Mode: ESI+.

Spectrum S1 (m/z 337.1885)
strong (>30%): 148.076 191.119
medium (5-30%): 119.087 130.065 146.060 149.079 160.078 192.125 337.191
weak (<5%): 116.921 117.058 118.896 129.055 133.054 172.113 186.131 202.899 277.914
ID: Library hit: C1C2CC(CN(C(=O)C(CC)c3ccccc3)C2)c2cccc(=O)n21; C21H24N2O2; [M+H]+. Retention time: 247 s.
Peak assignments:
119.087 C9H11+ from *C(CC)c1ccccc1
130.065 C9H8N+
146.060 C9H8NO+
148.076 C9H10NO+
160.078 C10H10NO+
172.113 C12H14N+
191.119 C11H15N2O+ from *N1CC2CC(C1)c1cccc(=O)n1C2
337.191 C21H25N2O2+ precursor

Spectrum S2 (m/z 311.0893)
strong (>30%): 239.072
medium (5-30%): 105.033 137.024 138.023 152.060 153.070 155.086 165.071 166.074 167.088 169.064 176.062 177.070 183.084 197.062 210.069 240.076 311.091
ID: Ion C18H15O5+, likely [M+H]+ of C18H14O5; structure open. Class: Neoflavonoids. Retention time: 298 s.
Possible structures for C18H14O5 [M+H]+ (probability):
2-[(2-oxo-4-phenyl-2H-chromen-7-yl)oxy]propanoic acid, CC(Oc1ccc2c(-c3ccccc3)cc(=O)oc2c1)C(=O)O, p=52%
3-(2-oxo-4-phenylchromen-7-yl)oxypropanoic acid, O=C(O)CCOc1ccc2c(-c3ccccc3)cc(=O)oc2c1, p=4%
other, p=44%
Peak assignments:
105.033 C7H5O+
137.024 C7H5O3+
153.070 C12H9+
155.086 C12H11+
165.071 C13H9+
167.088 C13H11+
169.064 C12H9O+
177.070 C14H9+
197.062 C13H9O2+
239.072 C15H11O3+ (C3H4O2 lost)
311.091 C18H15O5+ precursor

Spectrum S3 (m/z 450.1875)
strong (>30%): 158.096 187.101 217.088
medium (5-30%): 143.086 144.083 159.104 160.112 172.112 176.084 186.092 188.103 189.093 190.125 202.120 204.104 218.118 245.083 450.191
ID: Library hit: c1cccc(C2(C(=O)O)CCN(C(=O)COc3ccc4c(C)c(C)c(=O)oc4c3C)CC2)c1; C26H27NO6; [M+H]+. Retention time: 304 s.
Peak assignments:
143.086 C11H11+
144.083 C10H10N+
158.096 C11H12N+
160.112 C11H14N+
172.112 C12H14N+
186.092 C12H12NO+
189.093 C12H13O2+ from *c1ccc2c(C)c(C)c(=O)oc2c1C
190.125 C12H16NO+
204.104 C12H14NO2+ from *N1CCC(C(=O)O)(c2ccccc2)CC1
217.088 C13H13O3+ from *COc1ccc2c(C)c(C)c(=O)oc2c1C
218.118 C13H16NO2+
245.083 C14H13O4+ from *C(=O)COc1ccc2c(C)c(C)c(=O)oc2c1C
450.191 C26H28NO6+ precursor

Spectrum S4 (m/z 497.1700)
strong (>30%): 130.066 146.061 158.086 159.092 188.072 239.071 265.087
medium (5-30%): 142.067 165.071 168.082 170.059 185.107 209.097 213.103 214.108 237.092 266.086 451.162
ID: [M+H]+ of EiM07-19711 (C29H24N2O6); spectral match. O=C(NC(Cc1c[nH]c2ccccc12)C(=O)O)C(C)Oc1ccc2c(-c3ccccc3)cc(=O)oc2c1 No standard was run, so an isomer is possible. Retention time: 310 s.
Peak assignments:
130.066 C9H8N+ indolylmethyl (quinolinium)
142.067 C10H8N+
146.061 C9H8NO+
159.092 C10H11N2+ tryptophan immonium
165.071 C13H9+
168.082 C12H10N+
185.107 C12H13N2+
188.072 C11H10NO2+ from *C(Cc1c[nH]c2ccccc12)C(=O)O
209.097 C15H13O+
237.092 C16H13O2+
239.071 C15H11O3+ from *Oc1ccc2c(-c3ccccc3)cc(=O)oc2c1
265.087 C17H13O3+ from *C(C)Oc1ccc2c(-c3ccccc3)cc(=O)oc2c1
451.162 C28H23N2O4+ (CH2O2 lost)

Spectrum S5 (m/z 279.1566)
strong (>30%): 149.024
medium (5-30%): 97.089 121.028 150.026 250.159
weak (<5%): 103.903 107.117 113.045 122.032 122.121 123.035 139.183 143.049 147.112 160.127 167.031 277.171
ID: Ion C16H23O4+, likely [M+H]+ of C16H22O4; structure open. Retention time: 375 s.
Possible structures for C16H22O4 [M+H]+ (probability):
Diisobutyl phthalate, CC(C)COC(=O)c1ccccc1C(=O)OCC(C)C, p=10%
Octyl hydrogen phthalate, CCCCCCCCOC(=O)c1ccccc1C(=O)O, p=8%
Dibutyl phthalate, CCCCOC(=O)c1ccccc1C(=O)OCCCC, p=5%
other, p=77%
Peak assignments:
121.028 C7H5O2+
149.024 C8H5O3+

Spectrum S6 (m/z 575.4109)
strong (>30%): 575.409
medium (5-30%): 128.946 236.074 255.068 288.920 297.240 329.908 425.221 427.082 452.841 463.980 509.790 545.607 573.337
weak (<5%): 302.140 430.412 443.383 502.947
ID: Not annotated. Retention time: 400 s.

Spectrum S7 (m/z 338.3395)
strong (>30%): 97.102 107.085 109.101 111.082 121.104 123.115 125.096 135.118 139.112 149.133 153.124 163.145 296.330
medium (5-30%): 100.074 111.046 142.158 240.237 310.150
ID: The ion is C22H44NO+. Retention time: 496 s.
Peak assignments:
97.102 C7H13+
107.085 C8H11+
109.101 C8H13+
111.082 C7H11O+
125.096 C8H13O+
135.118 C10H15+
139.112 C9H15O+
142.158 C9H20N+
149.133 C11H17+
296.330 C20H42N+ (C2H2O lost)

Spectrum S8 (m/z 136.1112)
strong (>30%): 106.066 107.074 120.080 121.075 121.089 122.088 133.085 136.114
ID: The ion is C9H14N+. Retention time: 527 s.
Peak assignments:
106.066 C7H8N+ (C2H6 lost)
120.080 C8H10N+ (CH4 lost)
136.114 C9H14N+ precursor

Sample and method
Mass spectrometer: maXis
Run type: standard
Material: natural product library compound MLS000863638
Method: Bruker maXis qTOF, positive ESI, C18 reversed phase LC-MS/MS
Title: NIH Natural Products Library
